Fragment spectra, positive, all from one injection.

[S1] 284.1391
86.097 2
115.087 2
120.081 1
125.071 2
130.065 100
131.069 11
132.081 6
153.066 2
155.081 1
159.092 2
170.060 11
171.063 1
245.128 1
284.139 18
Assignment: [M+H]+, C16H17N3O2, O=C1NC(Cc2c[nH]c3ccccc23)C(=O)N2CCCC12, cyclo(L-Trp-L-Pro) [level 2]. RT 120 s.
Peak assignments: 284.139 = C16H18N3O2+ (precursor); 170.060 = C11H8NO+; 159.092 = C10H11N2+ tryptophan immonium; 155.081 = C7H11N2O2+; 153.066 = C7H9N2O2+; 132.081 = C9H10N+; 130.065 = C9H8N+ indolylmethyl (quinolinium); 125.071 = C6H9N2O+; 115.087 = C5H11N2O+

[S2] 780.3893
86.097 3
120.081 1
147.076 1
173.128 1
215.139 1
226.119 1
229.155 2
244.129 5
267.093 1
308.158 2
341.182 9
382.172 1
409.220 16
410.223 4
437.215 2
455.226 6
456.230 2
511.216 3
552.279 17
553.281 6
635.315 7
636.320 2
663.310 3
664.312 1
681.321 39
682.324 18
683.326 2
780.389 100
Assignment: Ion C37H55N7NaO10+, likely [M+Na]+ of C37H55N7O10; structure open. Class: Carboxylic acids and derivatives. RT 120 s.
Peak assignments: 780.389 = C37H55N7NaO10+ (precursor); 681.321 = C32H46N6NaO9+ (loss of C5H9NO); 663.310 = C32H44N6NaO8+; 635.315 = C31H44N6NaO7+; 308.158 = C13H23N3NaO4+; 229.155 = C11H21N2O3+; 86.097 = C5H12N+
Candidates for C37H55N7O10 [M+Na]+, with the chance of each: CC(NC(=O)C(N)C(C)C)C(=O)N1CCCC1C(=O)NC(Cc1ccccc1)C(=O)N1CCCC1C(=O)NC(CCC(=O)O)C(=O)NC(C(=O)O)C(C)C (in silico), p=0.21; none of these, p=0.79

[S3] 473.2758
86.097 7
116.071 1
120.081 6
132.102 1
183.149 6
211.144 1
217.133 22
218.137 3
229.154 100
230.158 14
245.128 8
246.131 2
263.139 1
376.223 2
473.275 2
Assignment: Composition C25H37N4O5+; not identified further. RT 121 s.
Peak assignments: 473.275 = C25H37N4O5+ (precursor); 245.128 = C14H17N2O2+; 229.154 = C11H21N2O3+; 217.133 = C13H17N2O+; 183.149 = C10H19N2O+; 120.081 = C8H10N+; 86.097 = C5H12N+

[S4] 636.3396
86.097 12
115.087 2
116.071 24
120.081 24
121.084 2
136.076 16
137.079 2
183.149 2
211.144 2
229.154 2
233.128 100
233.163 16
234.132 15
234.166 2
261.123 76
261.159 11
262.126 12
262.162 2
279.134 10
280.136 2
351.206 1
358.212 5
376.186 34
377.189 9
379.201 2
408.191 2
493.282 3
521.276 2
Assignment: Ion C34H46N5O7+, likely [M+H]+ of C34H45N5O7; structure open. RT 121 s.
Peak assignments: 376.186 = C19H26N3O5+; 358.212 = C20H28N3O3+; 279.134 = C14H19N2O4+; 261.159 = C15H21N2O2+; 261.123 = C14H17N2O3+; 233.128 = C13H17N2O2+; 136.076 = C8H10NO+; 120.081 = C8H10N+; 116.071 = C5H10NO2+; 86.097 = C5H12N+
Candidates for C34H45N5O7 [M+H]+, with the chance of each: CCC(C)C(NC(=O)C(N)Cc1ccccc1)C(=O)N1CCCC1C(=O)NC(Cc1ccc(O)cc1)C(=O)N1CCCC1C(=O)O (in silico), p=0.07; CC(C)CC(NC(=O)C(N)Cc1ccccc1)C(=O)N1CCCC1C(=O)NC(Cc1ccc(O)cc1)C(=O)N1CCCC1C(=O)O (in silico), p=0.05; none of these, p=0.88

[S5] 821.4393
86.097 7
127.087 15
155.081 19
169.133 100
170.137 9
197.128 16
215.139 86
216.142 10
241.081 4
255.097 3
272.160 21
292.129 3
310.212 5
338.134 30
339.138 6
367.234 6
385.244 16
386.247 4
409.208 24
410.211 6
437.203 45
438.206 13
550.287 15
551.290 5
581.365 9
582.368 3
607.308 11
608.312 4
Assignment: Ion C38H61N8O12+, likely [M+H]+ of C38H60N8O12; structure open. RT 122 s.
Peak assignments: 607.308 = C28H43N6O9+; 338.134 = C15H20N3O6+; 310.212 = C16H28N3O3+; 272.160 = C12H22N3O4+; 241.081 = C10H13N2O5+; 215.139 = C10H19N2O3+; 197.128 = C10H17N2O2+; 169.133 = C9H17N2O+; 155.081 = C7H11N2O2+; 127.087 = C6H11N2O+; 86.097 = C5H12N+
Candidates for C38H60N8O12 [M+H]+, with the chance of each: CC(C)CC(NC(=O)C(NC(=O)C1CCCN1C(=O)C(CCC(=O)O)NC(=O)C1CCC(=O)N1)C(C)C)C(=O)NCC(=O)N1CCCC1C(=O)NC(C(=O)O)C(C)C (in silico), p=0.20; none of these, p=0.80

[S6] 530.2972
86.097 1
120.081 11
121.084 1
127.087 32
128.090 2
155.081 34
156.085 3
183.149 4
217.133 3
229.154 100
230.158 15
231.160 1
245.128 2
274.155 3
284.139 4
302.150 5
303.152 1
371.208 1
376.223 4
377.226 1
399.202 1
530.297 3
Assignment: Ion C27H40N5O6+, likely [M+H]+ of C27H39N5O6; structure open. RT 122 s.
Peak assignments: 530.297 = C27H40N5O6+ (precursor); 376.223 = C20H30N3O4+; 302.150 = C16H20N3O3+; 284.139 = C16H18N3O2+; 229.154 = C11H21N2O3+; 183.149 = C10H19N2O+; 155.081 = C7H11N2O2+; 127.087 = C6H11N2O+; 120.081 = C8H10N+
Candidates for C27H39N5O6 [M+H]+, with the chance of each: CCC(C)C(NC(=O)C1CCCN1C(=O)C(Cc1ccccc1)NC(=O)C1CCCN1C(=O)CN)C(=O)O, p=0.49; CC(C)CC(NC(=O)C1CCCN1C(=O)C(Cc1ccccc1)NC(=O)C1CCCN1C(=O)CN)C(=O)O, p=0.21; none of these, p=0.30

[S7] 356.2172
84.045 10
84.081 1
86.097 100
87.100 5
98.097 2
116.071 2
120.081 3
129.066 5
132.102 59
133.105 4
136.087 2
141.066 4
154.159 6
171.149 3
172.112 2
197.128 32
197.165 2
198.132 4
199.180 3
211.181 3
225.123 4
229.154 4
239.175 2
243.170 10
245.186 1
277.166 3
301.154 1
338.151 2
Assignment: Composition C17H30N3O5+; not identified further. RT 125 s.
Peak assignments: 243.170 = C12H23N2O3+; 225.123 = C11H17N2O3+; 197.128 = C10H17N2O2+; 154.159 = C10H20N+; 132.102 = C6H14NO2+; 129.066 = C5H9N2O2+; 86.097 = C5H12N+; 84.045 = C4H6NO+

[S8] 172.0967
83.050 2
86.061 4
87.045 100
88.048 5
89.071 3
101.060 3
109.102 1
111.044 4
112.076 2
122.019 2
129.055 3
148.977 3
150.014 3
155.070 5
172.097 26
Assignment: Composition C8H14NO3+; not identified further. RT 127 s.
Peak assignments: 172.097 = C8H14NO3+ (precursor); 155.070 = C8H11O3+ (loss of NH3); 87.045 = C4H7O2+ (loss of C4H7NO)

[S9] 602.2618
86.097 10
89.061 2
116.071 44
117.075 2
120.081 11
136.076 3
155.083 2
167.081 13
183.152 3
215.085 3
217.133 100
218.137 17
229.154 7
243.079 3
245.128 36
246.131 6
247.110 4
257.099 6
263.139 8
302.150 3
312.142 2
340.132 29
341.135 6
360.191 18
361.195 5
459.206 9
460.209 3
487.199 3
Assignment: Ion C29H40N5O7S+, likely [M+H]+ of C29H39N5O7S; structure open. RT 131 s.
Peak assignments: 459.206 = C23H31N4O4S+; 340.132 = C15H22N3O4S+; 263.139 = C14H19N2O3+; 257.099 = C16H17OS+; 245.128 = C14H17N2O2+; 229.154 = C11H21N2O3+; 217.133 = C13H17N2O+; 167.081 = C8H11N2O2+; 120.081 = C8H10N+; 116.071 = C5H10NO2+; 86.097 = C5H12N+
Candidates for C29H39N5O7S [M+H]+, with the chance of each: CSCCC(NC(=O)C1CCC(=O)N1)C(=O)N1CCCC1C(=O)NC(Cc1ccccc1)C(=O)N1CCCC1C(=O)O (in silico), p=0.22; none of these, p=0.78

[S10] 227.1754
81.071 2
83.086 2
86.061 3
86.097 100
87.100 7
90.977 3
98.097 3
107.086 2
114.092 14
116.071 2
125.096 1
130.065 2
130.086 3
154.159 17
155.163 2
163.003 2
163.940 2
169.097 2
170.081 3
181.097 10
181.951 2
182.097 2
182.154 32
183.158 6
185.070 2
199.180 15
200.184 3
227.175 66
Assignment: Ion C12H23N2O2+, likely [M+H]+ of C12H22N2O2; structure open. RT 135 s.
Peak assignments: 227.175 = C12H23N2O2+ (precursor); 199.180 = C11H23N2O+ (loss of CO); 182.154 = C11H20NO+ (loss of CH3NO); 154.159 = C10H20N+ (loss of C2H3NO2); 114.092 = C6H12NO+; 86.097 = C5H12N+
Candidates for C12H22N2O2 [M+H]+, with the chance of each: Cyclo(L-leucyl-leucyl), CC(C)CC1NC(=O)C(CC(C)C)NC1=O, p=0.51; Cyclo-(Leu-Ile), CCC(C)C1N=C(O)C(CC(C)C)N=C1O, p=0.04; none of these, p=0.45

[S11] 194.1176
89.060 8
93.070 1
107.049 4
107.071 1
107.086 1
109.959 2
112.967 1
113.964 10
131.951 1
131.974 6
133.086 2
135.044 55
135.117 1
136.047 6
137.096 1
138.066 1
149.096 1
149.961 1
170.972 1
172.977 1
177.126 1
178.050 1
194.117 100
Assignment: Composition C11H16NO2+; not identified further. RT 141 s.
Peak assignments: 194.117 = C11H16NO2+ (precursor); 135.044 = C8H7O2+ (loss of C3H9N); 107.049 = C7H7O+ (loss of C4H9NO)

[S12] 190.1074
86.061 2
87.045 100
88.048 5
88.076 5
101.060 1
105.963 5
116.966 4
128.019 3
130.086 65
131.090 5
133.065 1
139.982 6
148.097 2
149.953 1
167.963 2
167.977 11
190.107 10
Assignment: Composition C8H16NO4+; not identified further. RT 142 s.
Peak assignments: 190.107 = C8H16NO4+ (precursor); 130.086 = C6H12NO2+ (loss of C2H4O2); 88.076 = C4H10NO+; 87.045 = C4H7O2+

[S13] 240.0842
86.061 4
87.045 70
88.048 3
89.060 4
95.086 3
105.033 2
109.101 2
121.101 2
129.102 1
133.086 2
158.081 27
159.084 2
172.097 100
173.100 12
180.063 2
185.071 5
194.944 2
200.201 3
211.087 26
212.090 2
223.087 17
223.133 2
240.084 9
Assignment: Composition C9H15NNaO5+; not identified further. Another ion of the same compound would help confirm this. RT 142 s.
Peak assignments: 240.084 = C9H15NNaO5+ (precursor); 172.097 = C8H14NO3+ (loss of CHNaO2); 158.081 = C7H12NO3+ (loss of C2H3NaO2); 87.045 = C4H7O2+

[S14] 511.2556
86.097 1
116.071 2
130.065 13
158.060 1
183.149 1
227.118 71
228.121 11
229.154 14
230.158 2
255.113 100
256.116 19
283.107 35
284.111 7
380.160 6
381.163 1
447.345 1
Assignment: Ion C27H35N4O6+, likely [M+H]+ of C27H34N4O6; structure open. RT 143 s.
Peak assignments: 380.160 = C21H22N3O4+; 283.107 = C16H15N2O3+; 255.113 = C15H15N2O2+; 229.154 = C11H21N2O3+; 227.118 = C14H15N2O+; 130.065 = C9H8N+

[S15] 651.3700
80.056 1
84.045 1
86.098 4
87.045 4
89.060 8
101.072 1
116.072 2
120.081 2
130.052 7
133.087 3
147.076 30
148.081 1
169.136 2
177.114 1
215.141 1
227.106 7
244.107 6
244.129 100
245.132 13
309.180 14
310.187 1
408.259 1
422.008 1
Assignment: Composition C31H51N6O9+; not identified further. RT 144 s.
Peak assignments: 244.129 = C10H18N3O4+; 147.076 = C5H11N2O3+

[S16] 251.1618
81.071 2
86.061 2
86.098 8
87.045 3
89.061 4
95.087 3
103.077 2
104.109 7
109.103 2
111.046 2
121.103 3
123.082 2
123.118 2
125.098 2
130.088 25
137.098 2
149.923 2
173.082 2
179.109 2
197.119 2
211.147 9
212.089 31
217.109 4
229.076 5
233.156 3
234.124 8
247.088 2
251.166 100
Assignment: Unassigned. RT 150 s.

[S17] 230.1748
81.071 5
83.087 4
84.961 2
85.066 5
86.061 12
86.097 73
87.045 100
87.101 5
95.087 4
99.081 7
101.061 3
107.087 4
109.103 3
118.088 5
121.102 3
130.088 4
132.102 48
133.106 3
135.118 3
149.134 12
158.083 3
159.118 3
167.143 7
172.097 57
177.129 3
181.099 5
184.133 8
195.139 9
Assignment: Ion C12H24NO3+, likely [M+H]+ of C12H23NO3; structure open. RT 155 s.
Peak assignments: 195.139 = C12H19O2+ (loss of H2O + NH3); 184.133 = C10H18NO2+ (loss of C2H6O); 172.097 = C8H14NO3+ (loss of C4H10); 167.143 = C11H19O+ (loss of CH5NO2); 132.102 = C6H14NO2+ (loss of C6H10O); 99.081 = C6H11O+; 87.045 = C4H7O2+; 86.097 = C5H12N+; 86.061 = C4H8NO+

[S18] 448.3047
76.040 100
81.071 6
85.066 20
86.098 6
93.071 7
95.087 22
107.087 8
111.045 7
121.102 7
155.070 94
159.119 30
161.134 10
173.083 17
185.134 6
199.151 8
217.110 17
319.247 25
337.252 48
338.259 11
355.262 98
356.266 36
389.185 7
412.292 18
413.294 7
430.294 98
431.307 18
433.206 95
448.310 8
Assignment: Composition C26H42NO5+; not identified further. RT 157 s.
Peak assignments: 448.310 = C26H42NO5+ (precursor); 430.294 = C26H40NO4+ (loss of H2O); 355.262 = C24H35O2+ (loss of C2H7NO3); 337.252 = C24H33O+; 319.247 = C17H35O5+; 217.110 = C13H15NO2+•; 173.083 = C11H11NO+•; 155.070 = C8H11O3+; 93.071 = C7H9+; 76.040 = C2H6NO2+

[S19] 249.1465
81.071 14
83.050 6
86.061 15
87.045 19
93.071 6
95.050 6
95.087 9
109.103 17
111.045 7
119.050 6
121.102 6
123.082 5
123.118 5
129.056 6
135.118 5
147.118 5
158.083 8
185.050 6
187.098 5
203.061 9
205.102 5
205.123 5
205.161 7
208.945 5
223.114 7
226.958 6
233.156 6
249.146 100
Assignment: No annotation. RT 170 s.

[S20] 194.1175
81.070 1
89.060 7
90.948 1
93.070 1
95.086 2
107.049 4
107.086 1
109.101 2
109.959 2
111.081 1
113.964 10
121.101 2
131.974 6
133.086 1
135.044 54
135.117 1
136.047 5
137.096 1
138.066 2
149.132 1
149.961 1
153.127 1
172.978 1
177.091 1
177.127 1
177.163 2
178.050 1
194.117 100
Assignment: Composition C11H16NO2+; not identified further. RT 171 s.
Peak assignments: 194.117 = C11H16NO2+ (precursor); 135.044 = C8H7O2+ (loss of C3H9N); 107.049 = C7H7O+ (loss of C4H9NO)
Candidates for C11H16NO2 [M]+, with the chance of each: (4-carboxyphenyl)methyl-trimethylazanium, C[N+](C)(C)Cc1ccc(C(=O)O)cc1, p=0.12; none of these, p=0.88

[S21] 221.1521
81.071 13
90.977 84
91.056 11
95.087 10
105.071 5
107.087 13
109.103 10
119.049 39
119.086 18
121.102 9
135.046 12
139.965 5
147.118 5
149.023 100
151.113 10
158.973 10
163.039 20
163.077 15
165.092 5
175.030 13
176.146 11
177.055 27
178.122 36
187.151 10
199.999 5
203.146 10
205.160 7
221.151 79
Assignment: Not annotated. RT 174 s.

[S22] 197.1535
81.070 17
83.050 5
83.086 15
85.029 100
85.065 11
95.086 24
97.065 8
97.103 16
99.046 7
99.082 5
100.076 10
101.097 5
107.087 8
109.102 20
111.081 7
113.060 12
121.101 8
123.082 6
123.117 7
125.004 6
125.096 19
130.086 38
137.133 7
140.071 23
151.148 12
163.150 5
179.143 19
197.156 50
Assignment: Composition C12H21O2+; not identified further. RT 183 s.
Peak assignments: 179.143 = C12H19O+ (loss of H2O); 151.148 = C11H19+ (loss of CH2O2); 137.133 = C10H17+ (loss of C2H4O2); 125.096 = C8H13O+ (loss of C4H8O); 123.117 = C9H15+ (loss of C3H6O2); 121.101 = C9H13+ (loss of C3H8O2); 113.060 = C6H9O2+ (loss of C6H12); 111.081 = C7H11O+ (loss of C5H10O); 109.102 = C8H13+ (loss of C4H8O2); 97.065 = C6H9O+; 95.086 = C7H11+; 85.065 = C5H9O+; 85.029 = C4H5O2+; 83.086 = C6H11+; 81.070 = C6H9+

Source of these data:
Acquired on: Q-Exactive
Preparation in this study: Methanol extracts of Rothia isolates analysed by non-targeted LC-MS/MS on a Q-Exactive.
Run type: medium control
Extract: methanol
Dataset: Rothia Isolates
Accession: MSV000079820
